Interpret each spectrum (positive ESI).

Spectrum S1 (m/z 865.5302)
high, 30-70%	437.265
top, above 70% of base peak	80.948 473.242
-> Not annotated. RT 5.5 min.

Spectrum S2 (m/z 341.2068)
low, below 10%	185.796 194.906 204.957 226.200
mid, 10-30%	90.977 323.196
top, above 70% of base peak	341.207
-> No confident match or formula. RT 6.1 min.

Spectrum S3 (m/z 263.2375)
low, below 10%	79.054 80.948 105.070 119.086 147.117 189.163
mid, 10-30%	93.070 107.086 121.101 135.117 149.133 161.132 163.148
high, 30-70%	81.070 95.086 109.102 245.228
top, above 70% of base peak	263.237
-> Composition C18H31O+; not identified further. RT 4.7 min.
Assigned peaks: 79.054: C6H7+; 81.070: C6H9+; 93.070: C7H9+; 95.086: C7H11+; 105.070: C8H9+; 107.086: C8H11+; 109.102: C8H13+; 119.086: C9H11+; 121.101: C9H13+; 135.117: C10H15+; 147.117: C11H15+; 149.133: C11H17+; 161.132: C12H17+; 163.148: C12H19+; 245.228: C18H29+; 263.237: C18H31O+ (precursor)

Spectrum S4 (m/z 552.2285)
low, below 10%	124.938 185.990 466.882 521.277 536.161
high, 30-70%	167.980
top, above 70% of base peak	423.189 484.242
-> No annotation. RT 5.2 min.

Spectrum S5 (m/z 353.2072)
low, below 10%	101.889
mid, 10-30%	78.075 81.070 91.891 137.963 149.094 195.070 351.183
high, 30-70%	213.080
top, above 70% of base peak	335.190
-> Not annotated. RT 4.9 min.

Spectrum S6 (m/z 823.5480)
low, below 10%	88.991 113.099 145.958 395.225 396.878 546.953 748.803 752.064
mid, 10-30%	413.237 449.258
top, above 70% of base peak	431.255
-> No annotation. RT 5.5 min.

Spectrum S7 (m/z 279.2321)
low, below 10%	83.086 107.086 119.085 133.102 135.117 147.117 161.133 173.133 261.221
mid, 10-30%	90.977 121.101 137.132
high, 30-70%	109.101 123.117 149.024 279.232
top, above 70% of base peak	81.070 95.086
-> C18H30O2, [M+H]+: FA 18:3 or an isomer (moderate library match). Double-bond position and branching are not determined. RT 7.2 min.
Assigned peaks: 81.070: C6H9+; 83.086: C6H11+; 95.086: C7H11+; 107.086: C8H11+; 109.101: C8H13+; 119.085: C9H11+; 121.101: C9H13+; 123.117: C9H15+; 133.102: C10H13+; 135.117: C10H15+; 137.132: C10H17+; 147.117: C11H15+; 161.133: C12H17+; 261.221: C18H29O+; 279.232: C18H31O2+ (precursor)

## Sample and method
Sample origin: Mus musculus
Instrument: Q Exactive
Study design: Fecal metabolomics of mice lacking the bile acid regulators Fxr and Shp (double knockout) and wild type, of both sexes, to study sex differences in bile acid excretion and liver cancer risk. Two samples come from mice given a bile acid sequestrant (cholestyramine).
Extract: 50% methanol in water
Material: feces
Method: LC-MS/MS positive mode, Q Exactive, C18
Study: Sex differences in HCC mouse fecal
Accession: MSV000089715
